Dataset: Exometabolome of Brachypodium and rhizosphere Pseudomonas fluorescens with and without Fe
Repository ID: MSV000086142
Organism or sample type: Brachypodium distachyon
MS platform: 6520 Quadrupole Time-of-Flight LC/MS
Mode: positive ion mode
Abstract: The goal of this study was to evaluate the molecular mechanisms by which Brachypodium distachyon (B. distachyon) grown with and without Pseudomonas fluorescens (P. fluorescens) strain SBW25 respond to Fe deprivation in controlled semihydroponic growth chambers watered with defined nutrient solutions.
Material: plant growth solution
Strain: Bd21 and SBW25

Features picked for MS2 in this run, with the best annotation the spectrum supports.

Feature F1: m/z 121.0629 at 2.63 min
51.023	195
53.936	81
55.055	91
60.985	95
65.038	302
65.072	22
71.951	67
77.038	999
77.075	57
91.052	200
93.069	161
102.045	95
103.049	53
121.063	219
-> The ion is C8H9O+.
Annotated peaks: m/z 121.063 C8H9O+ (precursor); m/z 93.069 C7H9+ loss of CO; m/z 77.038 C6H5+ loss of C2H4O; m/z 65.038 C5H5+ loss of C3H4O; m/z 51.023 C4H3+ loss of C4H6O

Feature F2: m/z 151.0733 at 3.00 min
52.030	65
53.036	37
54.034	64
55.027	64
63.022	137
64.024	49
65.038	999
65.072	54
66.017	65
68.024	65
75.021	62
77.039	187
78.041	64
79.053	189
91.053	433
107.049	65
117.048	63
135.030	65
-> The ion is C9H11O2+.
Annotated peaks: m/z 107.049 C7H7O+ loss of C2H4O; m/z 91.053 C7H7+ loss of C2H4O2; m/z 79.053 C6H7+ loss of C3H4O2; m/z 77.039 C6H5+ loss of C3H6O2; m/z 65.038 C5H5+ loss of C4H6O2; m/z 63.022 C5H3+ loss of C4H8O2

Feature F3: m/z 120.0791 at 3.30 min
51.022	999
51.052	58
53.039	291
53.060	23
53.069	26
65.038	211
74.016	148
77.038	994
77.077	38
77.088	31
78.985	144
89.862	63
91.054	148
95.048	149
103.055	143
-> The ion is C8H10N+. Class: Benzene and substituted derivatives.
Annotated peaks: m/z 91.054 C7H7+ loss of CH3N; m/z 77.038 C6H5+ loss of C2H5N; m/z 65.038 C5H5+ loss of C3H5N; m/z 53.039 C4H5+ loss of C4H5N; m/z 51.022 C4H3+ loss of C4H7N

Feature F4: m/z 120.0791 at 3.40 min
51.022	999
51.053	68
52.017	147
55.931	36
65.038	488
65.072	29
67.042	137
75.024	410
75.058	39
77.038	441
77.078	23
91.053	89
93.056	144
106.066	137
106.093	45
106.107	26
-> The ion is C8H10N+.
Annotated peaks: m/z 93.056 C6H7N+•; m/z 91.053 C7H7+ loss of CH3N; m/z 77.038 C6H5+ loss of C2H5N; m/z 65.038 C5H5+ loss of C3H5N; m/z 52.017 C3H2N+ loss of C5H8; m/z 51.022 C4H3+ loss of C4H7N

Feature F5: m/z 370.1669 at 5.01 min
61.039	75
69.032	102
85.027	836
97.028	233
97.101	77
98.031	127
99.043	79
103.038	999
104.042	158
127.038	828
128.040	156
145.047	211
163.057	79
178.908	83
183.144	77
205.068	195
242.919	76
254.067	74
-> Likely formula C14H24O10 ([M+NH4]+, ion C14H28NO10+). Class: Saccharolipids.
Annotated peaks: m/z 205.068 C8H13O6+; m/z 127.038 C6H7O3+; m/z 103.038 C4H7O3+; m/z 99.043 C5H7O2+; m/z 97.101 C7H13+; m/z 97.028 C5H5O2+; m/z 85.027 C4H5O2+; m/z 69.032 C4H5O+
Ranked candidates for C14H24O10 [M+NH4]+: CCOC1OC(COC(=O)CC(C)(O)CC(=O)O)C(O)C(O)C1O 23%; CCOC1OC(CO)C(OC(=O)CC(C)(O)CC(=O)O)C(O)C1O 7%; something else 70%

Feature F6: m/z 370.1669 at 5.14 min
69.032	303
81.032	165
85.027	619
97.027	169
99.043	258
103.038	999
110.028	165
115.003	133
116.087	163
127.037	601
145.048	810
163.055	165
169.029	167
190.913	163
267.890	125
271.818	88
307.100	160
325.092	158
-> Likely formula C14H24O10 ([M+NH4]+, ion C14H28NO10+). Class: Saccharolipids.
Annotated peaks: m/z 307.100 C12H19O9+ loss of C2H9NO; m/z 145.048 C6H9O4+; m/z 127.037 C6H7O3+; m/z 103.038 C4H7O3+; m/z 99.043 C5H7O2+; m/z 97.027 C5H5O2+; m/z 85.027 C4H5O2+; m/z 81.032 C5H5O+
Ranked candidates for C14H24O10 [M+NH4]+: CCOC1OC(COC(=O)CC(C)(O)CC(=O)O)C(O)C(O)C1O 23%; CCOC1OC(CO)C(OC(=O)CC(C)(O)CC(=O)O)C(O)C1O 7%; something else 70%

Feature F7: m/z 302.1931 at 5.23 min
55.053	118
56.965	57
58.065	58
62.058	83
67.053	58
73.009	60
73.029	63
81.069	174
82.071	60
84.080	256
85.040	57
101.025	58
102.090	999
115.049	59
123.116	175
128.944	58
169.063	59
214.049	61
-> Likely formula C15H27NO5 ([M+H]+, ion C15H28NO5+).
Annotated peaks: m/z 123.116 C9H15+; m/z 102.090 C5H12NO+; m/z 84.080 C5H10N+; m/z 81.069 C6H9+; m/z 67.053 C5H7+; m/z 58.065 C3H8N+; m/z 55.053 C4H7+
Ranked candidates for C15H27NO5 [M+H]+: CC1(C)CC(OC(=O)CCC(=O)O)CC(C)(C)N1CCO 51%; something else 49%

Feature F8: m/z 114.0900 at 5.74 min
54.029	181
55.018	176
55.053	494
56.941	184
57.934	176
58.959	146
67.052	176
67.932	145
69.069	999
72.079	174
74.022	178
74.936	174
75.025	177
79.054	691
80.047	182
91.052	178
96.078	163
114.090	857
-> The ion is C6H12NO+.
Annotated peaks: m/z 114.090 C6H12NO+ (precursor); m/z 79.054 C6H7+ loss of H2O + NH3; m/z 69.069 C5H9+ loss of CH3NO; m/z 55.053 C4H7+ loss of C2H5NO; m/z 55.018 C3H3O+ loss of C3H9N

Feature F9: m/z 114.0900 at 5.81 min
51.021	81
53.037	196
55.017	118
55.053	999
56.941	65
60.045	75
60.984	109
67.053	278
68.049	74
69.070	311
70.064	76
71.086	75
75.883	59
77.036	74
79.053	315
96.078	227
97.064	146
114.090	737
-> The ion is C6H12NO+.
Annotated peaks: m/z 114.090 C6H12NO+ (precursor); m/z 97.064 C6H9O+ loss of NH3; m/z 79.053 C6H7+ loss of H2O + NH3; m/z 70.064 C4H8N+ loss of C2H4O; m/z 69.070 C5H9+ loss of CH3NO; m/z 68.049 C4H6N+ loss of C2H6O; m/z 67.053 C5H7+ loss of CH5NO; m/z 60.045 C2H6NO+ loss of C4H6; m/z 55.053 C4H7+ loss of C2H5NO; m/z 55.017 C3H3O+ loss of C3H9N

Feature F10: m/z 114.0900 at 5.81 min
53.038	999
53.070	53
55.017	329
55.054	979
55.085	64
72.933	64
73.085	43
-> The ion is C6H12NO+.
Annotated peaks: m/z 55.054 C4H7+ loss of C2H5NO; m/z 55.017 C3H3O+ loss of C3H9N; m/z 53.038 C4H5+ loss of C2H7NO

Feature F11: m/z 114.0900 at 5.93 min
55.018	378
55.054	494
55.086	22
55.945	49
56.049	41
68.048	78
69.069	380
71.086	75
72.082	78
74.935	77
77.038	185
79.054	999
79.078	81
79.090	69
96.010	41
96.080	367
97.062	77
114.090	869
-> The ion is C6H12NO+.
Annotated peaks: m/z 114.090 C6H12NO+ (precursor); m/z 96.080 C6H10N+ loss of H2O; m/z 79.054 C6H7+ loss of H2O + NH3; m/z 71.086 C5H11+ loss of HNCO; m/z 69.069 C5H9+ loss of CH3NO; m/z 68.048 C4H6N+ loss of C2H6O; m/z 56.049 C3H6N+ loss of C3H6O; m/z 55.054 C4H7+ loss of C2H5NO; m/z 55.018 C3H3O+ loss of C3H9N

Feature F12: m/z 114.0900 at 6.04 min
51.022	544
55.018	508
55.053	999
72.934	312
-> The ion is C6H12NO+.
Annotated peaks: m/z 55.053 C4H7+ loss of C2H5NO; m/z 55.018 C3H3O+ loss of C3H9N; m/z 51.022 C4H3+ loss of C2H9NO

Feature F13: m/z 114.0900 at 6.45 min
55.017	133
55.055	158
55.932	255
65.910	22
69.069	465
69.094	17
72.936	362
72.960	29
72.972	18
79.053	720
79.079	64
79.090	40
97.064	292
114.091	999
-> The ion is C6H12NO+.
Annotated peaks: m/z 114.091 C6H12NO+ (precursor); m/z 97.064 C6H9O+ loss of NH3; m/z 79.053 C6H7+ loss of H2O + NH3; m/z 69.069 C5H9+ loss of CH3NO; m/z 55.055 C4H7+ loss of C2H5NO; m/z 55.017 C3H3O+ loss of C3H9N

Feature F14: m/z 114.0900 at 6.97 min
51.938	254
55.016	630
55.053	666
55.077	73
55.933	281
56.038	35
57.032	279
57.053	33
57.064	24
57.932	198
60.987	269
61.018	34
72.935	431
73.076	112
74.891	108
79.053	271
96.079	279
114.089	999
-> The ion is C6H12NO+.
Annotated peaks: m/z 114.089 C6H12NO+ (precursor); m/z 96.079 C6H10N+ loss of H2O; m/z 79.053 C6H7+ loss of H2O + NH3; m/z 57.032 C3H5O+ loss of C3H7N; m/z 55.053 C4H7+ loss of C2H5NO; m/z 55.016 C3H3O+ loss of C3H9N
Ranked candidates for C6H11NO [M+H]+: Caprolactam, OC1=NCCCCC1 11%; something else 89%

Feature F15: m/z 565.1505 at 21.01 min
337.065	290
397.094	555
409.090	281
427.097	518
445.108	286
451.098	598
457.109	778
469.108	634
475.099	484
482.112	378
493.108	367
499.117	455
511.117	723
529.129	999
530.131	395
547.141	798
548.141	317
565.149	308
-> Tentative: Schaftoside (C26H28O14, [M+H]+), O=c1cc(-c2ccc(O)cc2)oc2c(C3OCC(O)C(O)C3O)c(O)c(C3OC(CO)C(O)C(O)C3O)c(O)c12, or a close isomer. Could also be Isoschaftoside (O=c1cc(-c2ccc(O)cc2)oc2c(C3OC(CO)C(O)C(O)C3O)c(O)c(C3OCC(O)C(O)C3O)c(O)c12). Belongs to Phenylpropanoids and polyketides / Flavonoids.
Annotated peaks: m/z 565.149 C26H29O14+ (precursor); m/z 547.141 C26H27O13+ loss of H2O; m/z 529.129 C26H25O12+ loss of 2 H2O; m/z 493.108 C26H21O10+ loss of H8O4; m/z 469.108 C24H21O10+ loss of C2H8O4; m/z 457.109 C23H21O10+; m/z 451.098 C24H19O9+; m/z 445.108 C22H21O10+; m/z 427.097 C22H19O9+; m/z 397.094 C14H21O13+

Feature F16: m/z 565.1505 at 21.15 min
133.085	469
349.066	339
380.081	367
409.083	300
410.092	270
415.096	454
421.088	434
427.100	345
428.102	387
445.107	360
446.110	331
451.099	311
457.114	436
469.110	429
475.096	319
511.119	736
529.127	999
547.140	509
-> [M+H]+ of C26H28O14: Isoschaftoside, O=c1cc(-c2ccc(O)cc2)oc2c(C3OC(CO)C(O)C(O)C3O)c(O)c(C3OCC(O)C(O)C3O)c(O)c12, or an isomer much like it.
Annotated peaks: m/z 547.140 C26H27O13+ loss of H2O; m/z 529.127 C26H25O12+ loss of 2 H2O; m/z 511.119 C26H23O11+ loss of 3 H2O; m/z 475.096 C26H19O9+ loss of H10O5; m/z 469.110 C24H21O10+ loss of C2H8O4; m/z 451.099 C24H19O9+; m/z 445.107 C22H21O10+; m/z 427.100 C22H19O9+; m/z 421.088 C23H17O8+; m/z 415.096 C21H19O9+; m/z 133.085 C6H13O3+

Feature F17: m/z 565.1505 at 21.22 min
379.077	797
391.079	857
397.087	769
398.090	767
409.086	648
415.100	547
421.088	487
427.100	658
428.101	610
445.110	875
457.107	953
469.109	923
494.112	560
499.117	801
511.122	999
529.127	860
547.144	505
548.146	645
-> C26H20F3N8O4+ fits the precursor and fragments; [M+H]+ of C26H19F3N8O4. Structure not assigned.
Annotated peaks: m/z 548.146 C26H19F3N8O3+•; m/z 547.144 C26H18F3N8O3+ loss of H2O; m/z 529.127 C26H16F3N8O2+ loss of 2 H2O; m/z 511.122 C26H14F3N8O+ loss of 3 H2O

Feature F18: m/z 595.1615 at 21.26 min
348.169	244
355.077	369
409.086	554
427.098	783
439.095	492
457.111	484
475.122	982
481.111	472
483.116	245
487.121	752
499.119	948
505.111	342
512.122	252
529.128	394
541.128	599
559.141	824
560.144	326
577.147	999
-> The ion is C27H31O15+.
Annotated peaks: m/z 577.147 C27H29O14+ loss of H2O; m/z 559.141 C27H27O13+ loss of 2 H2O; m/z 541.128 C27H25O12+ loss of 3 H2O; m/z 529.128 C26H25O12+ loss of CH6O3; m/z 499.119 C25H23O11+ loss of C2H8O4; m/z 487.121 C24H23O11+; m/z 481.111 C25H21O10+; m/z 475.122 C23H23O11+; m/z 457.111 C23H21O10+; m/z 427.098 C22H19O9+; m/z 355.077 C19H15O7+; m/z 348.169 C23H24O3+•

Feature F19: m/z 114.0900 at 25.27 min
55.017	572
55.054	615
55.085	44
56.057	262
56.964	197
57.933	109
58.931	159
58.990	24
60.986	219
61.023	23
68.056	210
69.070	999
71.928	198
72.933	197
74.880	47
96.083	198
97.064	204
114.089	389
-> The ion is C6H12NO+.
Annotated peaks: m/z 97.064 C6H9O+ loss of NH3; m/z 69.070 C5H9+ loss of CH3NO; m/z 55.054 C4H7+ loss of C2H5NO; m/z 55.017 C3H3O+ loss of C3H9N

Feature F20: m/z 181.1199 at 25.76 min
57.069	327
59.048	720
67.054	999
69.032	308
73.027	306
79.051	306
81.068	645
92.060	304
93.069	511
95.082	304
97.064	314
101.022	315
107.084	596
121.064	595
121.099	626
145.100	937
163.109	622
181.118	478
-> Likely formula C11H16O2 ([M+H]+, ion C11H17O2+).
Annotated peaks: m/z 145.100 C11H13+ loss of 2 H2O; m/z 121.064 C8H9O+ loss of C3H8O; m/z 107.084 C8H11+ loss of C3H6O2; m/z 97.064 C6H9O+ loss of C5H8O; m/z 93.069 C7H9+ loss of C4H8O2; m/z 73.027 C3H5O2+; m/z 69.032 C4H5O+; m/z 67.054 C5H7+; m/z 59.048 C3H7O+; m/z 57.069 C4H9+
Ranked candidates for C11H16O2 [M+H]+: Dihydroactinidiolide, CC1(C)CCCC2(C)OC(=O)C=C12 45%; 4-methyl-1-oxaspiro[5.5]undec-3-en-2-one, CC1=CC(=O)OC2(CCCCC2)C1 8%; CC1=C(C)C2(C)CC(=O)OC2(C)C1 5%; 2,2-dimethyl-5-[(E)-pent-2-en-2-yl]furan-3-one, CCC=C(C)C1=CC(=O)C(C)(C)O1 3%; something else 39%
